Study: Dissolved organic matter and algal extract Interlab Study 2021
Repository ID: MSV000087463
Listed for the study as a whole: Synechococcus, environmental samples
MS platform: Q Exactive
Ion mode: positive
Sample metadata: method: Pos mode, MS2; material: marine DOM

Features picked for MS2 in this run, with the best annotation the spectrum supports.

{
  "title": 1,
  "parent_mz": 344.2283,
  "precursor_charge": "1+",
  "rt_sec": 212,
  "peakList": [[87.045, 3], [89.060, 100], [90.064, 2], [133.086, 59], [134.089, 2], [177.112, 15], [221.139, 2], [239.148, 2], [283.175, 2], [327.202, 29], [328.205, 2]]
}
C14H30O8, seen as [M+NH4]+; assigned to heptaethylene glycol, OCCOCCOCCOCCOCCOCCOCCO. Estimated probability 0.96.
Possible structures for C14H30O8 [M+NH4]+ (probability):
- heptaethylene glycol, OCCOCCOCCOCCOCCOCCOCCO, p=0.96
- none of these, p=0.04
Peak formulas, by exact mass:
- 327.202 = C14H31O8+ (loss of NH3)
- 177.112 = C8H17O4+ (piece *CCOCCOCCOCCO)
- 89.060 = C4H9O2+ (piece *CCOCCO)

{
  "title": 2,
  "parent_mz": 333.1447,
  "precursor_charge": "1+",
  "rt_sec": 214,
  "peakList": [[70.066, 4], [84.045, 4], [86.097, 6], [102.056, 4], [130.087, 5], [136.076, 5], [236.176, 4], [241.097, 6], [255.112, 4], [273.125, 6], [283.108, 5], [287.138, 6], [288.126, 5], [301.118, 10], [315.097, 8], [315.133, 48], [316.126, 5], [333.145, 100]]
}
Precursor ion composition C17H21N2O5+; no structure assigned.
Peak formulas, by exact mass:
- 333.145 = C17H21N2O5+ precursor
- 315.133 = C17H19N2O4+ (loss of H2O)
- 301.118 = C16H17N2O4+ (loss of CH4O)
- 288.126 = C16H18NO4+ (loss of CH3NO)
- 283.108 = C16H15N2O3+ (loss of CH6O2)
- 273.125 = C15H17N2O3+ (loss of C2H4O2)
- 241.097 = C14H13N2O2+ (loss of C3H8O3)
- 136.076 = C8H10NO+
- 130.087 = C6H12NO2+
- 102.056 = C4H8NO2+
- 86.097 = C5H12N+
- 84.045 = C4H6NO+
- 70.066 = C4H8N+

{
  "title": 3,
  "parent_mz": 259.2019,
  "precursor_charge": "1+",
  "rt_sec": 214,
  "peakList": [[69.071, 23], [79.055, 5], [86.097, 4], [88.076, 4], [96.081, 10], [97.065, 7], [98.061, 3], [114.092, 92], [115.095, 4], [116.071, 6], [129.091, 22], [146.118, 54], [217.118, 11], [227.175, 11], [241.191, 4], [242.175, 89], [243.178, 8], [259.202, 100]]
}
C13H27N2O3+; most likely C13H26N2O3 as [M+H]+. No structure assigned. Likely class: Fatty Acyls. Estimated probability 0.97.
Possible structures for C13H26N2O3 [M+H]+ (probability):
- methyl 6-(6-aminohexanoylamino)hexanoate, COC(=O)CCCCCNC(=O)CCCCCN (in silico), p=0.14
- none of these, p=0.86
Peak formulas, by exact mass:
- 259.202 = C13H27N2O3+ precursor
- 242.175 = C13H24NO3+ (loss of NH3)
- 227.175 = C12H23N2O2+ (loss of CH4O)
- 146.118 = C7H16NO2+
- 129.091 = C7H13O2+
- 116.071 = C5H10NO2+
- 114.092 = C6H12NO+
- 97.065 = C6H9O+
- 96.081 = C6H10N+
- 88.076 = C4H10NO+
- 86.097 = C5H12N+
- 79.055 = C6H7+
- 69.071 = C5H9+

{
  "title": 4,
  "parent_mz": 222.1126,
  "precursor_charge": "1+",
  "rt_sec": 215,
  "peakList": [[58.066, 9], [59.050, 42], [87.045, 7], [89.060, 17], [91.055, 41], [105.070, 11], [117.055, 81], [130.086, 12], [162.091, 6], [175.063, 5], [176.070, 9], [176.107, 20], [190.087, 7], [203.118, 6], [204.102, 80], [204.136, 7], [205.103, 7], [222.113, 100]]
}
Ion formula C12H16NO3+; adduct and structure open. Estimated probability 1.00.
Peak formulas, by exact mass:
- 222.113 = C12H16NO3+ precursor
- 204.102 = C12H14NO2+ (loss of H2O)
- 190.087 = C11H12NO2+ (loss of CH4O)
- 176.107 = C11H14NO+ (loss of CH2O2)
- 176.070 = C10H10NO2+ (loss of C2H6O)
- 162.091 = C10H12NO+ (loss of C2H4O2)
- 130.086 = C6H12NO2+ (loss of C6H4O)
- 117.055 = C5H9O3+
- 105.070 = C8H9+
- 91.055 = C7H7+
- 87.045 = C4H7O2+
- 59.050 = C3H7O+
- 58.066 = C3H8N+

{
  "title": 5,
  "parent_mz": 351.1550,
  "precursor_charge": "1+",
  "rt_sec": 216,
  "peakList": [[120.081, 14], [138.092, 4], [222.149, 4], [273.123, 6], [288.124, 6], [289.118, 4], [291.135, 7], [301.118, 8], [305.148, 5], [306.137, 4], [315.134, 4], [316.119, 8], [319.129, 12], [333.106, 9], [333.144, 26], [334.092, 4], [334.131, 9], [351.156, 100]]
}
Ion formula C17H23N2O6+; adduct and structure open. Estimated probability 0.96.
Peak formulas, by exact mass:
- 351.156 = C17H23N2O6+ precursor
- 334.131 = C17H20NO6+ (loss of NH3)
- 333.144 = C17H21N2O5+ (loss of H2O)
- 319.129 = C16H19N2O5+ (loss of CH4O)
- 316.119 = C17H18NO5+ (loss of H2O + NH3)
- 315.134 = C17H19N2O4+ (loss of 2 H2O)
- 301.118 = C16H17N2O4+ (loss of CH6O2)
- 291.135 = C15H19N2O4+ (loss of C2H4O2)
- 289.118 = C15H17N2O4+ (loss of C2H6O2)
- 288.124 = C16H18NO4+ (loss of CH5NO2)
- 273.123 = C15H17N2O3+ (loss of C2H6O3)
- 222.149 = C13H20NO2+
- 138.092 = C8H12NO+
- 120.081 = C8H10N+

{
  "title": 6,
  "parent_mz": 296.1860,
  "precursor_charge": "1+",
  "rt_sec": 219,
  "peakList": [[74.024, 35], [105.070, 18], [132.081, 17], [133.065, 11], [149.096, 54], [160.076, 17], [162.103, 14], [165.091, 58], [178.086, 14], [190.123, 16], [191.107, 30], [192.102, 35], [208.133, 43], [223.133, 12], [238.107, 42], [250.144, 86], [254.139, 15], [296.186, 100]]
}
Ion formula C16H26NO4+; adduct and structure open. Estimated probability 1.00.
Peak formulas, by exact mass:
- 296.186 = C16H26NO4+ precursor
- 254.139 = C13H20NO4+ (loss of C3H6)
- 250.144 = C14H20NO3+ (loss of C2H6O)
- 238.107 = C12H16NO4+ (loss of C4H10)
- 223.133 = C13H19O3+ (loss of C3H7NO)
- 208.133 = C12H18NO2+ (loss of C4H8O2)
- 192.102 = C11H14NO2+
- 191.107 = C12H15O2+
- 190.123 = C12H16NO+
- 178.086 = C10H12NO2+
- 165.091 = C10H13O2+
- 160.076 = C10H10NO+
- 149.096 = C10H13O+
- 133.065 = C9H9O+
- 132.081 = C9H10N+
- 105.070 = C8H9+
- 74.024 = C2H4NO2+

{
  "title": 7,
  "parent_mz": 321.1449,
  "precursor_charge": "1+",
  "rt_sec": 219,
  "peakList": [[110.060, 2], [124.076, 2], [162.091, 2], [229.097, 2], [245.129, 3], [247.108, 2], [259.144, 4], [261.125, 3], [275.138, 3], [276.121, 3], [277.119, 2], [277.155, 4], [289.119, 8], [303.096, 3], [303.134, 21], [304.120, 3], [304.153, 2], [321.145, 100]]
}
Ion formula C16H21N2O5+; adduct and structure open. Estimated probability 0.99.
Peak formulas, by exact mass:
- 321.145 = C16H21N2O5+ precursor
- 304.120 = C16H18NO5+ (loss of NH3)
- 303.134 = C16H19N2O4+ (loss of H2O)
- 289.119 = C15H17N2O4+ (loss of CH4O)
- 277.155 = C15H21N2O3+ (loss of CO2)
- 277.119 = C14H17N2O4+ (loss of C2H4O)
- 261.125 = C14H17N2O3+ (loss of C2H4O2)
- 259.144 = C15H19N2O2+ (loss of CH2O3)
- 247.108 = C13H15N2O3+ (loss of C3H6O2)
- 245.129 = C14H17N2O2+ (loss of C2H4O3)
- 229.097 = C13H13N2O2+ (loss of C3H8O3)
- 162.091 = C10H12NO+
- 124.076 = C7H10NO+
- 110.060 = C6H8NO+

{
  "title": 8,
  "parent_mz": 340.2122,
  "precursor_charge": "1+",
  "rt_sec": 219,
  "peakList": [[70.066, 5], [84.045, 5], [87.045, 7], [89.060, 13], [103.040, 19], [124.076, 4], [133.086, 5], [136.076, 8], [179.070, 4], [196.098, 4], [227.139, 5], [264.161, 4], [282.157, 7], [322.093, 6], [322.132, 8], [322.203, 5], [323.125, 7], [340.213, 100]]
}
Ion formula C18H30NO5+; adduct and structure open. Estimated probability 0.91.
Peak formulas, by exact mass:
- 340.213 = C18H30NO5+ precursor
- 322.203 = C18H28NO4+ (loss of H2O)
- 264.161 = C15H22NO3+ (loss of C3H8O2)
- 196.098 = C10H14NO3+
- 179.070 = C10H11O3+
- 136.076 = C8H10NO+
- 124.076 = C7H10NO+
- 103.040 = C4H7O3+
- 87.045 = C4H7O2+
- 84.045 = C4H6NO+
- 70.066 = C4H8N+

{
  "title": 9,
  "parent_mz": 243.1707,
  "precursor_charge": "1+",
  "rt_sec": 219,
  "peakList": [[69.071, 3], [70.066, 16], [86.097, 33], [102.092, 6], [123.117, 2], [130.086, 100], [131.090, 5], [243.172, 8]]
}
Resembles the [M+H]+ spectrum of H-Ile-Pro-OH (CCC(C)C(N)C(=O)N1CCCC1C(=O)O, m/z 229.1547); the precursor differs by +CH2. 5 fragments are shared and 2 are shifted. That gives C12H22N2O3 ([M+H]+). Suggests one more CH2 (methylated form or homolog).
Peak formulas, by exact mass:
- 243.172 = C12H23N2O3+ precursor
- 130.086 = C6H12NO2+
- 86.097 = C5H12N+
- 70.066 = C4H8N+
- 69.071 = C5H9+

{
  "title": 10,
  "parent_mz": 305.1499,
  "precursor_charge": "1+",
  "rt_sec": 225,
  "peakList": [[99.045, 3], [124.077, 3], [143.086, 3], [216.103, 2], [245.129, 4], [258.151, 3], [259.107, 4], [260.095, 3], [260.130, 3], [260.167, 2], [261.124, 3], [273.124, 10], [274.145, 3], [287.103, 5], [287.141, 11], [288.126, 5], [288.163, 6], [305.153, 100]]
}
Ion formula C16H21N2O4+; adduct and structure open. Estimated probability 0.99.
Peak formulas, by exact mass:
- 305.153 = C16H21N2O4+ precursor
- 287.141 = C16H19N2O3+ (loss of H2O)
- 273.124 = C15H17N2O3+ (loss of CH4O)
- 261.124 = C14H17N2O3+ (loss of C2H4O)
- 260.130 = C15H18NO3+ (loss of CH3NO)
- 245.129 = C14H17N2O2+ (loss of C2H4O2)
- 216.103 = C13H14NO2+ (loss of C3H7NO2)
- 143.086 = C11H11+
- 124.077 = C7H10NO+
- 99.045 = C5H7O2+

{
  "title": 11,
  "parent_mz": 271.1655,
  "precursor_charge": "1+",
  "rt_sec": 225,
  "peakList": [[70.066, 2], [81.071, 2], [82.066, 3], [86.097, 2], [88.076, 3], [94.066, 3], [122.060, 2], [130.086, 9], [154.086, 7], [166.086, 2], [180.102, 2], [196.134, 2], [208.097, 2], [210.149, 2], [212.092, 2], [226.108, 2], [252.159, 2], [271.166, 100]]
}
Tentative composition C13H23N2O4+. Estimated probability 0.52.
Peak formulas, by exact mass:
- 271.166 = C13H23N2O4+ precursor
- 226.108 = C11H16NO4+ (loss of C2H7N)
- 212.092 = C10H14NO4+ (loss of C3H9N)
- 210.149 = C12H20NO2+ (loss of CH3NO2)
- 208.097 = C11H14NO3+ (loss of C2H9NO)
- 196.134 = C11H18NO2+ (loss of C2H5NO2)
- 180.102 = C10H14NO2+ (loss of C3H9NO2)
- 166.086 = C9H12NO2+
- 154.086 = C8H12NO2+
- 130.086 = C6H12NO2+
- 122.060 = C7H8NO+
- 94.066 = C6H8N+
- 88.076 = C4H10NO+
- 86.097 = C5H12N+
- 82.066 = C5H8N+
- 81.071 = C6H9+
- 70.066 = C4H8N+

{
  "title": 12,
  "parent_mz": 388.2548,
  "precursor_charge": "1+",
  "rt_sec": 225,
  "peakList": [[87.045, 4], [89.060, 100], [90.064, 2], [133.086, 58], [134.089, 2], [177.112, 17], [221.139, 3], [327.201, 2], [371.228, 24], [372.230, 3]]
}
C16H34O9, seen as [M+NH4]+; assigned to Octaethylene glycol, OCCOCCOCCOCCOCCOCCOCCOCCO. Likely class: Organooxygen compounds. Estimated probability 0.90.
Possible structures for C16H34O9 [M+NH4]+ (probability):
- Octaethylene glycol, OCCOCCOCCOCCOCCOCCOCCOCCO, p=0.90
- none of these, p=0.10
Peak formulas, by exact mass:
- 371.228 = C16H35O9+ (loss of NH3)
- 177.112 = C8H17O4+ (piece *CCOCCOCCOCCO)
- 89.060 = C4H9O2+ (piece *CCOCCO)
- 87.045 = C4H7O2+

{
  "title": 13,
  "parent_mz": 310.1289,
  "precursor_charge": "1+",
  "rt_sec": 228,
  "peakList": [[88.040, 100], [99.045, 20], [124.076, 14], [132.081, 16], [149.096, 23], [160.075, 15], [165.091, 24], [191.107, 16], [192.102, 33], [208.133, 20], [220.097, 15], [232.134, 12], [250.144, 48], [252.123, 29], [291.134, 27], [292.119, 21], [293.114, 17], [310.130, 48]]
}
C15H20NO6+; most likely C15H19NO6 as [M+H]+. No structure assigned. Estimated probability 0.96.
Peak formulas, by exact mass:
- 310.130 = C15H20NO6+ precursor
- 292.119 = C15H18NO5+ (loss of H2O)
- 252.123 = C13H18NO4+ (loss of C2H2O2)
- 232.134 = C14H18NO2+ (loss of CH2O4)
- 220.097 = C12H14NO3+ (loss of C3H6O3)
- 208.133 = C12H18NO2+
- 192.102 = C11H14NO2+
- 191.107 = C12H15O2+
- 165.091 = C10H13O2+
- 160.075 = C10H10NO+
- 149.096 = C10H13O+
- 132.081 = C9H10N+
- 124.076 = C7H10NO+
- 99.045 = C5H7O2+
- 88.040 = C3H6NO2+

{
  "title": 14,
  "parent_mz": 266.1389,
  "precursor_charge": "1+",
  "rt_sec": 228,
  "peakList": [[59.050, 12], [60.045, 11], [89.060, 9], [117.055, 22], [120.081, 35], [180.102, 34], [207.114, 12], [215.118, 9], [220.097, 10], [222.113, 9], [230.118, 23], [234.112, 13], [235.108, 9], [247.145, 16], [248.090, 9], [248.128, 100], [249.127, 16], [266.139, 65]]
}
Ion formula C14H20NO4+; adduct and structure open. Estimated probability 1.00.
Peak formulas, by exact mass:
- 266.139 = C14H20NO4+ precursor
- 248.128 = C14H18NO3+ (loss of H2O)
- 234.112 = C13H16NO3+ (loss of CH4O)
- 230.118 = C14H16NO2+ (loss of 2 H2O)
- 222.113 = C12H16NO3+ (loss of C2H4O)
- 220.097 = C12H14NO3+ (loss of C2H6O)
- 180.102 = C10H14NO2+ (loss of C4H6O2)
- 120.081 = C8H10N+
- 117.055 = C5H9O3+
- 60.045 = C2H6NO+
- 59.050 = C3H7O+

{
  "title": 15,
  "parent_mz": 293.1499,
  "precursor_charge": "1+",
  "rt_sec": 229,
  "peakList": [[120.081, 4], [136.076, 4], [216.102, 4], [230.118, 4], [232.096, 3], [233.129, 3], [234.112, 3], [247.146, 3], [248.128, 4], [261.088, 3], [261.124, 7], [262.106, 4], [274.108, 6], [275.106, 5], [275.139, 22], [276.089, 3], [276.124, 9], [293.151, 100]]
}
Ion formula C15H21N2O4+; adduct and structure open. Estimated probability 0.95.
Peak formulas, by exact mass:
- 293.151 = C15H21N2O4+ precursor
- 276.124 = C15H18NO4+ (loss of NH3)
- 275.139 = C15H19N2O3+ (loss of H2O)
- 261.124 = C14H17N2O3+ (loss of CH4O)
- 248.128 = C14H18NO3+ (loss of CH3NO)
- 247.146 = C14H19N2O2+ (loss of CH2O2)
- 233.129 = C13H17N2O2+ (loss of C2H4O2)
- 230.118 = C14H16NO2+ (loss of CH5NO2)
- 216.102 = C13H14NO2+ (loss of C2H7NO2)
- 136.076 = C8H10NO+
- 120.081 = C8H10N+

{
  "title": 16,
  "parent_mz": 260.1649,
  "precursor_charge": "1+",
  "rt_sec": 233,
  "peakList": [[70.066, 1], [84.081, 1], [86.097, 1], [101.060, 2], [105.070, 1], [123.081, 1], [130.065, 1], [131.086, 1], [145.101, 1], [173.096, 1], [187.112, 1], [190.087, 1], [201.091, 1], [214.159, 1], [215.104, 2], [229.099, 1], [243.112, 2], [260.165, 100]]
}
Ion formula C16H22NO2+; adduct and structure open. Estimated probability 0.99.
Peak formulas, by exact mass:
- 260.165 = C16H22NO2+ precursor
- 214.159 = C15H20N+ (loss of CH2O2)
- 201.091 = C13H13O2+ (loss of C3H9N)
- 190.087 = C11H12NO2+ (loss of C5H10)
- 187.112 = C13H15O+ (loss of C3H7NO)
- 173.096 = C12H13O+ (loss of C4H9NO)
- 145.101 = C11H13+
- 131.086 = C10H11+
- 130.065 = C9H8N+
- 105.070 = C8H9+
- 101.060 = C5H9O2+
- 86.097 = C5H12N+
- 84.081 = C5H10N+
- 70.066 = C4H8N+

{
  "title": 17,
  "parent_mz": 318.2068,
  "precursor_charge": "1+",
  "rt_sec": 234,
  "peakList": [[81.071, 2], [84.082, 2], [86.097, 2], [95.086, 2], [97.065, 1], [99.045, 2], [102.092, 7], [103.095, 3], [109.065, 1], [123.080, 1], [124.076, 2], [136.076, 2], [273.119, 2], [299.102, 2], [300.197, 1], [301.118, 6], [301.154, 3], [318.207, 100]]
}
Ion formula C19H28NO3+; adduct and structure open. Estimated probability 0.95.
Peak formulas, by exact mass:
- 318.207 = C19H28NO3+ precursor
- 300.197 = C19H26NO2+ (loss of H2O)
- 136.076 = C8H10NO+
- 124.076 = C7H10NO+
- 109.065 = C7H9O+
- 102.092 = C5H12NO+
- 99.045 = C5H7O2+
- 97.065 = C6H9O+
- 95.086 = C7H11+
- 86.097 = C5H12N+
- 84.082 = C5H10N+
- 81.071 = C6H9+

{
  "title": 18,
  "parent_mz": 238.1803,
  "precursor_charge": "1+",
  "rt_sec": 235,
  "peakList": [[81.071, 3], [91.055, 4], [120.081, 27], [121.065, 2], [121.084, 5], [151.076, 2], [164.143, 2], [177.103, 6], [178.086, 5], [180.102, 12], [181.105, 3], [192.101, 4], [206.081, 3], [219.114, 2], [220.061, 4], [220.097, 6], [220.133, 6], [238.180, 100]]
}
Ion formula C14H24NO2+; adduct and structure open. Estimated probability 0.93.
Peak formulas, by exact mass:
- 238.180 = C14H24NO2+ precursor
- 180.102 = C10H14NO2+ (loss of C4H10)
- 164.143 = C11H18N+ (loss of C3H6O2)
- 151.076 = C9H11O2+ (loss of C5H13N)
- 121.065 = C8H9O+
- 120.081 = C8H10N+
- 91.055 = C7H7+
- 81.071 = C6H9+

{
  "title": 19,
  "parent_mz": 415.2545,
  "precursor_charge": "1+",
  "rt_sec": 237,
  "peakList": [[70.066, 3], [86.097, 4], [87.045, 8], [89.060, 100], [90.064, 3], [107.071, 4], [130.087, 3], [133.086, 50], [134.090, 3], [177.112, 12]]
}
Tentative: Nonaethylene glycol (C18H38O10, [M+H]+), OCCOCCOCCOCCOCCOCCOCCOCCOCCO, or a close isomer.
Peak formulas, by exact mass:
- 177.112 = C8H17O4+
- 107.071 = C4H11O3+
- 89.060 = C4H9O2+
- 87.045 = C4H7O2+

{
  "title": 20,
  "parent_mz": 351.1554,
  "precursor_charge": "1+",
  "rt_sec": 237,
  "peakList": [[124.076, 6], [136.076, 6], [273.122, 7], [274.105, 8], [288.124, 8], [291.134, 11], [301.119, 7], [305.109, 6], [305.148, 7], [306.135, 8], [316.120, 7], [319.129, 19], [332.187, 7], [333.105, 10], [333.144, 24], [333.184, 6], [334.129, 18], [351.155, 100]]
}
Ion formula C17H23N2O6+; adduct and structure open. Estimated probability 0.98.
Peak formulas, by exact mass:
- 351.155 = C17H23N2O6+ precursor
- 334.129 = C17H20NO6+ (loss of NH3)
- 333.144 = C17H21N2O5+ (loss of H2O)
- 319.129 = C16H19N2O5+ (loss of CH4O)
- 316.120 = C17H18NO5+ (loss of H2O + NH3)
- 306.135 = C16H20NO5+ (loss of CH3NO)
- 301.119 = C16H17N2O4+ (loss of CH6O2)
- 291.134 = C15H19N2O4+ (loss of C2H4O2)
- 288.124 = C16H18NO4+ (loss of CH5NO2)
- 273.122 = C12H19NO6+•
- 136.076 = C8H10NO+
- 124.076 = C7H10NO+

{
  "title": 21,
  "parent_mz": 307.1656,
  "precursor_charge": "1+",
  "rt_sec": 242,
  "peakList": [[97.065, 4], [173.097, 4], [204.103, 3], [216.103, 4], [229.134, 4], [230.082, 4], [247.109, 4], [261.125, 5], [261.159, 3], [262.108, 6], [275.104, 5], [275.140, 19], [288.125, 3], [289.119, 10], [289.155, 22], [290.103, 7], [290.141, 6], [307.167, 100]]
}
Ion formula C16H23N2O4+; adduct and structure open. Estimated probability 0.97.
Peak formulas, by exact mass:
- 307.167 = C16H23N2O4+ precursor
- 290.141 = C16H20NO4+ (loss of NH3)
- 289.155 = C16H21N2O3+ (loss of H2O)
- 275.140 = C15H19N2O3+ (loss of CH4O)
- 262.108 = C14H16NO4+ (loss of C2H7N)
- 261.125 = C14H17N2O3+ (loss of C2H6O)
- 247.109 = C13H15N2O3+ (loss of C3H8O)
- 230.082 = C13H12NO3+ (loss of C3H11NO)
- 229.134 = C14H17N2O+ (loss of C2H6O3)
- 216.103 = C13H14NO2+ (loss of C3H9NO2)
- 204.103 = C12H14NO2+
- 173.097 = C12H13O+
- 97.065 = C6H9O+

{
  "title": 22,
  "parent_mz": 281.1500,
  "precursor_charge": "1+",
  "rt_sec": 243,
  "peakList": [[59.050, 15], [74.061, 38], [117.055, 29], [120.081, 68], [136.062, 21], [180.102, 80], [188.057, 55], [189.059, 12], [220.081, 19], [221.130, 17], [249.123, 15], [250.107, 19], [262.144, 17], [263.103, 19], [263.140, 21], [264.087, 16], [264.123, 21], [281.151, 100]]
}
C14H21N2O4+; most likely C14H20N2O4 as [M+H]+. No structure assigned. Likely class: Carboxylic acids and derivatives. Estimated probability 0.99.
Peak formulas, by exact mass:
- 281.151 = C14H21N2O4+ precursor
- 264.123 = C14H18NO4+ (loss of NH3)
- 263.140 = C14H19N2O3+ (loss of H2O)
- 250.107 = C13H16NO4+ (loss of CH5N)
- 249.123 = C13H17N2O3+ (loss of CH4O)
- 221.130 = C12H17N2O2+ (loss of C2H4O2)
- 180.102 = C10H14NO2+
- 120.081 = C8H10N+
- 117.055 = C5H9O3+
- 74.061 = C3H8NO+
- 59.050 = C3H7O+

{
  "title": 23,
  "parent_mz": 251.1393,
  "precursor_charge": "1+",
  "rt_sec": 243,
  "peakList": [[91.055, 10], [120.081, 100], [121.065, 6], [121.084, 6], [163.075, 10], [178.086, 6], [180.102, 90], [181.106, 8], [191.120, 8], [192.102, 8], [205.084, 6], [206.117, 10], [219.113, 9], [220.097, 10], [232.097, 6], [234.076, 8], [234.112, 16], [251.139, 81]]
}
C13H19N2O3+; most likely C13H18N2O3 as [M+H]+. No structure assigned. Estimated probability 0.97.
Possible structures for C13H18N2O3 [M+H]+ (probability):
- COC(=O)C(Cc1ccccc1)NC(=O)C(C)N, p=0.23
- none of these, p=0.77
Peak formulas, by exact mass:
- 251.139 = C13H19N2O3+ precursor
- 234.112 = C13H16NO3+ (loss of NH3)
- 220.097 = C12H14NO3+ (loss of CH5N)
- 219.113 = C12H15N2O2+ (loss of CH4O)
- 206.117 = C12H16NO2+ (loss of CH3NO)
- 192.102 = C11H14NO2+ (loss of C2H5NO)
- 191.120 = C11H15N2O+ (loss of C2H4O2)
- 180.102 = C10H14NO2+ (loss of C3H5NO)
- 178.086 = C10H12NO2+ (loss of C3H7NO)
- 163.075 = C10H11O2+ (loss of C3H8N2O)
- 121.065 = C8H9O+
- 120.081 = C8H10N+
- 91.055 = C7H7+

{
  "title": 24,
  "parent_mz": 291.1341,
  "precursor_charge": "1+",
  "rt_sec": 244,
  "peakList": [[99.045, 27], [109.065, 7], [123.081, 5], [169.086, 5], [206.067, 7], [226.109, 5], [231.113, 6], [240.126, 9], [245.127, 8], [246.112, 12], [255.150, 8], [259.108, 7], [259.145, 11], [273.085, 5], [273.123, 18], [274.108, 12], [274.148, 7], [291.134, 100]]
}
Ion formula C15H19N2O4+; adduct and structure open. Estimated probability 0.99.
Peak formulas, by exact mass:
- 291.134 = C15H19N2O4+ precursor
- 274.108 = C15H16NO4+ (loss of NH3)
- 273.123 = C15H17N2O3+ (loss of H2O)
- 259.108 = C14H15N2O3+ (loss of CH4O)
- 231.113 = C13H15N2O2+ (loss of C2H4O2)
- 226.109 = C11H16NO4+ (loss of C4H3N)
- 169.086 = C9H13O3+
- 109.065 = C7H9O+
- 99.045 = C5H7O2+

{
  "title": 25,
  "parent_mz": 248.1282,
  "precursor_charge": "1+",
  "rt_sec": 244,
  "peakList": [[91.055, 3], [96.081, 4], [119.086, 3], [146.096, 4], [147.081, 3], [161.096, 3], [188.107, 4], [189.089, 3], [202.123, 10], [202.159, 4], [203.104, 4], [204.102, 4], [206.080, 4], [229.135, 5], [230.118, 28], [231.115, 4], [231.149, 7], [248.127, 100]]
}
Ion formula C14H18NO3+; adduct and structure open. Estimated probability 0.99.
Peak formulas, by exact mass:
- 248.127 = C14H18NO3+ precursor
- 230.118 = C14H16NO2+ (loss of H2O)
- 204.102 = C12H14NO2+ (loss of C2H4O)
- 202.123 = C13H16NO+ (loss of CH2O2)
- 188.107 = C12H14NO+ (loss of C2H4O2)
- 161.096 = C11H13O+ (loss of C3H5NO2)
- 147.081 = C10H11O+
- 146.096 = C10H12N+
- 119.086 = C9H11+
- 96.081 = C6H10N+
- 91.055 = C7H7+

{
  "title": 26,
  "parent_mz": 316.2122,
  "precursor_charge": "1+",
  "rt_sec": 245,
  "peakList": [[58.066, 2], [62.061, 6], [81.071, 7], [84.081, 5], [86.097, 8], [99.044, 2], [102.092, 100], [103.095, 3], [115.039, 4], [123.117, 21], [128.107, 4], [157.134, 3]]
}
C16H30NO5+; most likely C16H29NO5 as [M+H]+. No structure assigned. Estimated probability 0.96.
Possible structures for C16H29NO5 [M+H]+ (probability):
- COC(=O)CCC(=O)OCCN1C(C)(C)CC(O)CC1(C)C, p=0.10
- CC1(C)CC(OC(=O)CCCC(=O)O)CC(C)(C)N1CCO (in silico), p=0.04
- COC(=O)CCC(=O)OC1CC(C)(C)N(CCO)C(C)(C)C1 (in silico), p=0.04
- none of these, p=0.82
Peak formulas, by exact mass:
- 123.117 = C9H15+
- 115.039 = C5H7O3+
- 102.092 = C5H12NO+
- 86.097 = C5H12N+
- 84.081 = C5H10N+
- 81.071 = C6H9+
- 62.061 = C2H8NO+

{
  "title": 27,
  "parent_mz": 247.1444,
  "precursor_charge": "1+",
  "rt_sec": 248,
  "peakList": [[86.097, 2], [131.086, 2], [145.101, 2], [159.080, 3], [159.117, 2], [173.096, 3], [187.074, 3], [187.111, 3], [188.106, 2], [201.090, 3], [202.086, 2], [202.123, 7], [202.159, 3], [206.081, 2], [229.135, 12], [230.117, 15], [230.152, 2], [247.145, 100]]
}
Ion formula C14H19N2O2+; adduct and structure open. Estimated probability 0.92.
Peak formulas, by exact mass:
- 247.145 = C14H19N2O2+ precursor
- 230.117 = C14H16NO2+ (loss of NH3)
- 229.135 = C14H17N2O+ (loss of H2O)
- 202.123 = C13H16NO+ (loss of CH3NO)
- 202.086 = C12H12NO2+ (loss of C2H7N)
- 173.096 = C12H13O+ (loss of C2H6N2O)
- 159.117 = C12H15+ (loss of C2H4N2O2)
- 159.080 = C11H11O+ (loss of C3H8N2O)
- 145.101 = C11H13+
- 131.086 = C10H11+
- 86.097 = C5H12N+

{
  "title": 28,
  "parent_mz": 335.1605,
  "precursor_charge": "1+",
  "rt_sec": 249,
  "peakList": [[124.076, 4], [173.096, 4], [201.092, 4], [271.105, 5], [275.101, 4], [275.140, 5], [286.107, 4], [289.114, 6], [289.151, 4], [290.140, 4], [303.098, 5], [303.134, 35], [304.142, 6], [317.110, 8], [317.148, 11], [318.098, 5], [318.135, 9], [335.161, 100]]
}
Ion formula C17H23N2O5+; adduct and structure open. Estimated probability 0.90.
Peak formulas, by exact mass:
- 335.161 = C17H23N2O5+ precursor
- 318.135 = C17H20NO5+ (loss of NH3)
- 304.142 = C16H20N2O4+•
- 303.134 = C16H19N2O4+ (loss of CH4O)
- 290.140 = C16H20NO4+ (loss of CH3NO)
- 286.107 = C16H16NO4+ (loss of CH7NO)
- 275.140 = C15H19N2O3+ (loss of C2H4O2)
- 201.092 = C13H13O2+
- 173.096 = C12H13O+
- 124.076 = C7H10NO+

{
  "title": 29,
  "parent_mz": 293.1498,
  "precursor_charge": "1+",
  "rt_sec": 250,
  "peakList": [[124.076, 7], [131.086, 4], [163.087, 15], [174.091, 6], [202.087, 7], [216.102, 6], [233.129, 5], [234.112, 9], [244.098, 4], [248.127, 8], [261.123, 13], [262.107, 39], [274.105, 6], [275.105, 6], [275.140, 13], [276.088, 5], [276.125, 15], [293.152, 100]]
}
Ion formula C15H21N2O4+; adduct and structure open. Estimated probability 0.99.
Peak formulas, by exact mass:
- 293.152 = C15H21N2O4+ precursor
- 276.125 = C15H18NO4+ (loss of NH3)
- 275.140 = C15H19N2O3+ (loss of H2O)
- 262.107 = C14H16NO4+ (loss of CH5N)
- 261.123 = C14H17N2O3+ (loss of CH4O)
- 244.098 = C14H14NO3+ (loss of CH7NO)
- 234.112 = C13H16NO3+ (loss of C2H5NO)
- 233.129 = C13H17N2O2+ (loss of C2H4O2)
- 216.102 = C13H14NO2+ (loss of C2H7NO2)
- 202.087 = C12H12NO2+ (loss of C3H9NO2)
- 163.087 = C9H11N2O+
- 131.086 = C10H11+
- 124.076 = C7H10NO+
